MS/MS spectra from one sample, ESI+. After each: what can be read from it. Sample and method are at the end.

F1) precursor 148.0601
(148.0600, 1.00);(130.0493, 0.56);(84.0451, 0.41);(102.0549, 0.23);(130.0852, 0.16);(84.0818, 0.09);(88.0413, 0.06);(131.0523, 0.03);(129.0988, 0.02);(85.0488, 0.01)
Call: [M+H]+ of C5H9NO4: glutamic acid, NC(CCC(=O)O)C(=O)O. Class: Carboxylic acids and derivatives. Estimated probability 0.93. It comes off at 0.3 min.
Chance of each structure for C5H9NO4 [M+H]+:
- 0.93 glutamic acid, NC(CCC(=O)O)C(=O)O
- 0.07 something else

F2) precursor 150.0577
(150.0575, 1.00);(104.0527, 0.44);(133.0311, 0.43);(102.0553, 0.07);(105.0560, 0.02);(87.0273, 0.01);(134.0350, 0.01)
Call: [M+H]+ of C5H11NO2S: Methionine, CSCCC(N)C(=O)O. Class: Carboxylic acids and derivatives. Estimated probability 0.91. It comes off at 0.4 min.
Chance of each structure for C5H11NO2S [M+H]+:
- 0.91 Methionine, CSCCC(N)C(=O)O
- 0.09 something else

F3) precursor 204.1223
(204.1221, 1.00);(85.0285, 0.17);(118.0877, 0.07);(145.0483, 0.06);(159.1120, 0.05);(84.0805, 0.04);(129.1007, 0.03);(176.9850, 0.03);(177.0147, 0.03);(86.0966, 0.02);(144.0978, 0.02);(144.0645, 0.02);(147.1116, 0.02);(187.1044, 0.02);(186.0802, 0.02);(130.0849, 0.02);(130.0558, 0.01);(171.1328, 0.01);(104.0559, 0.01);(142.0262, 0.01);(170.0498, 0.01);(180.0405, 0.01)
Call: Ion formula C9H18NO4+; adduct and structure open. Estimated probability 1.00. It comes off at 0.4 min.

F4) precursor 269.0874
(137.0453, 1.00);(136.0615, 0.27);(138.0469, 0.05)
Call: [M+H]+ of C10H12N4O5: Inosine, O=c1nc[nH]c2c1ncn2C1OC(CO)C(O)C1O. Class: Purine nucleosides. Estimated probability 0.91. It comes off at 1.1 min.
Chance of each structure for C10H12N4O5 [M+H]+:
- 0.91 Inosine, O=c1nc[nH]c2c1ncn2C1OC(CO)C(O)C1O
- 0.09 something else

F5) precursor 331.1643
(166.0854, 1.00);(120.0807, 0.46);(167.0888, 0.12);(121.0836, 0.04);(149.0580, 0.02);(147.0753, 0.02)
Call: Ion formula C18H23N2O4+; adduct and structure open. Class: Carboxylic acids and derivatives. Estimated probability 1.00. It comes off at 1.2 min.

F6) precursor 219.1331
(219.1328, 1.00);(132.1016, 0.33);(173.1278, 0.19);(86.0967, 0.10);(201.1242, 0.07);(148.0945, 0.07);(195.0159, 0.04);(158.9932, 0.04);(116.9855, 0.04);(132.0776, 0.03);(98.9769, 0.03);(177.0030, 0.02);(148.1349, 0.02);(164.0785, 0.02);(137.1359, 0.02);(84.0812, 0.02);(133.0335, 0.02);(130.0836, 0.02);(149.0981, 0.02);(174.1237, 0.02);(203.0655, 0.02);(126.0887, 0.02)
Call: C9H19N2O4+; most likely C9H18N2O4 as [M+H]+. No structure assigned. Class: Carboxylic acids and derivatives. Estimated probability 0.95. It comes off at 1.2 min.
Chance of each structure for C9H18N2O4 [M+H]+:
- 0.33 Serylleucine, CC(C)CC(NC(=O)C(N)CO)C(=O)O
- 0.09 Ser-Ile, CCC(C)C(NC(=O)C(N)CO)C(=O)O
- 0.58 something else

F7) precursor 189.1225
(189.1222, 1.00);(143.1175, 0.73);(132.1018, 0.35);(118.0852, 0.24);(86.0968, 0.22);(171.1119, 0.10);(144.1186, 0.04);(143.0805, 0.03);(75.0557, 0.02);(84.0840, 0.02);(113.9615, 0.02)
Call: Fragment formulas: 143.1175 C7H15N2O+, 132.1018 C6H14NO2+. C8H17N2O3+; most likely C8H16N2O3 as [M+H]+. No structure assigned. Class: Carboxylic acids and derivatives. Estimated probability 0.98. It comes off at 1.3 min.
Chance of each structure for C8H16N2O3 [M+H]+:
- 0.17 Gly-Ile, CCC(C)C(NC(=O)CN)C(=O)O
- 0.83 something else

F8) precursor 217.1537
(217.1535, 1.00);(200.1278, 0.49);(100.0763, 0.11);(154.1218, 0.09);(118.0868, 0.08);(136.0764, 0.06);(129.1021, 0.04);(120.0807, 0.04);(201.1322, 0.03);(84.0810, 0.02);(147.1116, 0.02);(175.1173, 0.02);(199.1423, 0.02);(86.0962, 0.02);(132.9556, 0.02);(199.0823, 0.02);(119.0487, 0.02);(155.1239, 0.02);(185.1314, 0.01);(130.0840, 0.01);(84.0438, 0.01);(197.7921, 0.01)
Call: C10H21N2O3+; most likely C10H20N2O3 as [M+H]+. No structure assigned. Class: Carboxylic acids and derivatives. Estimated probability 0.98. It comes off at 1.6 min.
Chance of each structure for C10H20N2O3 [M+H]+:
- 0.34 2-(5-aminopentanoylamino)-3-methylbutanoic acid, CC(C)C(NC(=O)CCCCN)C(=O)O
- 0.66 something else

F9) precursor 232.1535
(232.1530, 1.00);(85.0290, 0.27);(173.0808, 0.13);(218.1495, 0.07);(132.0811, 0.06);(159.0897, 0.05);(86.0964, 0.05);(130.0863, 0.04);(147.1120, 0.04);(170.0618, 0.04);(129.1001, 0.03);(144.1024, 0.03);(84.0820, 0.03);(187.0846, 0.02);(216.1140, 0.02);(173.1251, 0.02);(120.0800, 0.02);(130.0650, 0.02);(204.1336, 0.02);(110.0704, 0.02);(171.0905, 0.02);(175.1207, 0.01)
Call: CAR 4:0, C11H21NO4, [M+H]+; acylcarnitine by its class-specific fragments. It comes off at 1.7 min.

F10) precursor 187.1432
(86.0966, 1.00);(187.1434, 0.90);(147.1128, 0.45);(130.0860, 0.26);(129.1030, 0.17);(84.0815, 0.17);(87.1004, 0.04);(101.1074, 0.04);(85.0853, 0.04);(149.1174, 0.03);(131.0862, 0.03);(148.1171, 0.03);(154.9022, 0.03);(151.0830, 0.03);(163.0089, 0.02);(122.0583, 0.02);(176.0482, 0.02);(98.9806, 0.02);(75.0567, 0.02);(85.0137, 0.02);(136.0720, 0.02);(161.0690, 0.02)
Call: Assigned ions: 147.1128 C6H15N2O2+, 86.0966 C5H12N+. Ion formula C9H19N2O2+; adduct and structure open. Estimated probability 0.97. It comes off at 1.8 min.

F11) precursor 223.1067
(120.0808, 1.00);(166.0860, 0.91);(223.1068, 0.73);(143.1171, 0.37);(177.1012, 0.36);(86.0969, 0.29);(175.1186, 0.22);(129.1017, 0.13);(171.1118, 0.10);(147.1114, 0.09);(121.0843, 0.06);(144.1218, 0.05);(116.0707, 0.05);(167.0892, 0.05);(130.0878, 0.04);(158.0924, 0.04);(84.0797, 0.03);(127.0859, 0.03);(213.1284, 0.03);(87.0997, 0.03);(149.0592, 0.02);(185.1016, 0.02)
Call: Level 3: C11H14N2O3 | [M+H]+ | Glycyl-L-phenylalanine or isomer | NCC(=O)NC(Cc1ccccc1)C(=O)O. Compound class: Organic acids and derivatives > Carboxylic acids and derivatives. It comes off at 1.8 min.

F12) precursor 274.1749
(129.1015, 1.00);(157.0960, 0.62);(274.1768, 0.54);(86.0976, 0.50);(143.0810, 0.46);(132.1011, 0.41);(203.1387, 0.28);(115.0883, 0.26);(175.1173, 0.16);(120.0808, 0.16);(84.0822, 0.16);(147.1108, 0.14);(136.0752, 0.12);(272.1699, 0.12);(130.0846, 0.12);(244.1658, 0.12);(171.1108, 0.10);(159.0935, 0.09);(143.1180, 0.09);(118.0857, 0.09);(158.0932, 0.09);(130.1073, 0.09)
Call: C12H24N3O4+; most likely C12H23N3O4 as [M+H]+. No structure assigned. Estimated probability 0.97. It comes off at 1.8 min.

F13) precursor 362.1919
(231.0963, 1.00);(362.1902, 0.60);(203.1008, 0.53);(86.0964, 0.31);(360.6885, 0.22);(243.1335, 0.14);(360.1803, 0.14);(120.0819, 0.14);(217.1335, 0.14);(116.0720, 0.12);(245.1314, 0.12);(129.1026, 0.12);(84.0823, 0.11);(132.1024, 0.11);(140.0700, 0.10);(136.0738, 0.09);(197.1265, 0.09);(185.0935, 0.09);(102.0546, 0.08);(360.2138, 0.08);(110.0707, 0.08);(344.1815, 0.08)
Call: Fragments: 243.1335 C11H19N2O4+, 231.0963 C9H15N2O5+, 217.1335 C13H17N2O+, 86.0964 C5H12N+. C15H28N3O7+; most likely C15H27N3O7 as [M+H]+. No structure assigned. Estimated probability 0.96. It comes off at 2.0 min.

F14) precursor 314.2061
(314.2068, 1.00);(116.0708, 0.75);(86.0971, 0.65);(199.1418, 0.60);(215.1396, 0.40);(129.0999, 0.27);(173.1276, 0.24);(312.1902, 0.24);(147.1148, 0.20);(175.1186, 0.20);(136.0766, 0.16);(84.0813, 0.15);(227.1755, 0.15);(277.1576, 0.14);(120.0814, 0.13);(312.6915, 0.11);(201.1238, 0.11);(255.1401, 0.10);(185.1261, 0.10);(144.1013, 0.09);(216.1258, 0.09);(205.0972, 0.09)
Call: C15H28N3O4+; most likely C15H27N3O4 as [M+H]+. No structure assigned. Estimated probability 0.92. It comes off at 2.1 min.

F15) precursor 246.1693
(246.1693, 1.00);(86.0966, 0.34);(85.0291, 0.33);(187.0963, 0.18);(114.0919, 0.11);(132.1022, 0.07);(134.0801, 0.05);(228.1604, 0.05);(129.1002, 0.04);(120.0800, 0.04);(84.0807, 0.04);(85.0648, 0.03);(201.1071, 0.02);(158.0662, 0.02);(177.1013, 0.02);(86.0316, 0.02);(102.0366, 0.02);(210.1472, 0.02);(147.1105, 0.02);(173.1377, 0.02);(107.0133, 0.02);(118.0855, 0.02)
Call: Ion formula C12H24NO4+; adduct and structure open. Estimated probability 0.99. It comes off at 2.1 min.

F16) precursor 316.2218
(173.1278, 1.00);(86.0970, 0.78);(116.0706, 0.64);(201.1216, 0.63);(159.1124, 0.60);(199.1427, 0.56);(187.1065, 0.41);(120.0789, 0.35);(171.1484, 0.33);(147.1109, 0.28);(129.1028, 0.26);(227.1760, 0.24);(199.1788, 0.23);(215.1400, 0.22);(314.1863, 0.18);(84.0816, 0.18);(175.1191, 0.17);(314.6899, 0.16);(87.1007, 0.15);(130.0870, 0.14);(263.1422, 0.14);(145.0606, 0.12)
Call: Peaks explained: 173.1278 C8H17N2O2+, 159.1124 C7H15N2O2+, 116.0706 C5H10NO2+, 86.0970 C5H12N+. C15H30N3O4+; most likely C15H29N3O4 as [M+H]+. No structure assigned. Estimated probability 0.92. It comes off at 2.1 min.

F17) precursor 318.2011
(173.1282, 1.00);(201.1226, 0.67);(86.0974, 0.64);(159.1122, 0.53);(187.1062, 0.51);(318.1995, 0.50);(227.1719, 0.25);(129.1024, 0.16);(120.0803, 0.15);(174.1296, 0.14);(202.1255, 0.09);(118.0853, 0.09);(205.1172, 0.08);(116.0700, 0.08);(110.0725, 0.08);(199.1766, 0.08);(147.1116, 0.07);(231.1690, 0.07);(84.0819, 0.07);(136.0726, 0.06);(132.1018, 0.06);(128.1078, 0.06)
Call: Main product ions: 201.1226 C9H17N2O3+, 173.1282 C8H17N2O2+, 159.1122 C7H15N2O2+. C14H28N3O5+; most likely C14H27N3O5 as [M+H]+. No structure assigned. Class: Carboxylic acids and derivatives. Estimated probability 0.98. It comes off at 2.2 min.

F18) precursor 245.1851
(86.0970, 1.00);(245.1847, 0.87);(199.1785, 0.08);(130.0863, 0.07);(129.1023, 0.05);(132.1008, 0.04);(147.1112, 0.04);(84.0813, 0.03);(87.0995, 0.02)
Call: Fragment formulas: 132.1008 C6H14NO2+, 130.0863 C6H12NO2+, 129.1023 C6H13N2O+, 86.0970 C5H12N+. Ion formula C12H25N2O3+; adduct and structure open. Class: Carboxylic acids and derivatives. Possibly formed in the source. Estimated probability 1.00. It comes off at 2.2 min.

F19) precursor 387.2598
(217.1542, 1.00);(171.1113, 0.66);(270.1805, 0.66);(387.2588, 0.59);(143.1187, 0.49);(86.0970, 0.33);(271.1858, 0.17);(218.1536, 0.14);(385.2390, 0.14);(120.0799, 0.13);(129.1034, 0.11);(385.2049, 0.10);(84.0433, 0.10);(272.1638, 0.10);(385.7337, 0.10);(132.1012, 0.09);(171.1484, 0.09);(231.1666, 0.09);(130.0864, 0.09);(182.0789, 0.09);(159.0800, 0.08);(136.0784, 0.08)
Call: C18H35N4O5+; most likely C18H34N4O5 as [M+H]+. No structure assigned. Class: Polypeptides. Estimated probability 0.97. It comes off at 2.3 min.

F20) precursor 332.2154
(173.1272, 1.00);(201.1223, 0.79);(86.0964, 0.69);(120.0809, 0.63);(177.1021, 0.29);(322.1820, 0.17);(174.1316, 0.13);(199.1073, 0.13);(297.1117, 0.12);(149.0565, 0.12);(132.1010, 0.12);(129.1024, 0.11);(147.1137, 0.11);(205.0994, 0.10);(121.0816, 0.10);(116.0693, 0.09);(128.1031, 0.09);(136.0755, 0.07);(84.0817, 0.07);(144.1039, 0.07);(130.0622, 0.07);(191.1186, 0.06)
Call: C15H30N3O5+; most likely C15H29N3O5 as [M+H]+. No structure assigned. Estimated probability 0.91. It comes off at 2.6 min.
Chance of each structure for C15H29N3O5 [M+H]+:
- 0.23 Ser-Leu-Leu, CC(C)CC(NC(=O)C(CC(C)C)NC(=O)C(N)CO)C(=O)O
- 0.09 Ser-Leu-Ile, CCC(C)C(NC(=O)C(CC(C)C)NC(=O)C(N)CO)C(=O)O
- 0.07 Ser-Ile-Leu, CCC(C)C(NC(=O)C(N)CO)C(=O)NC(CC(C)C)C(=O)O
- 0.05 Ser-Ile-Ile, CCC(C)C(NC(=O)C(NC(=O)C(N)CO)C(C)CC)C(=O)O
- 0.56 something else

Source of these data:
Organism or sample type: Mus musculus
Instrument: maXis
Genotype: wild type
Strain: C57Bl/6
Time: 6 months
Method: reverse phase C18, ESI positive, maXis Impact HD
Extract: ethanol-water (9:1)
Material: feces
Antibiotics: none
Treatment: high-fat diet
Health: NASH, obesity
Data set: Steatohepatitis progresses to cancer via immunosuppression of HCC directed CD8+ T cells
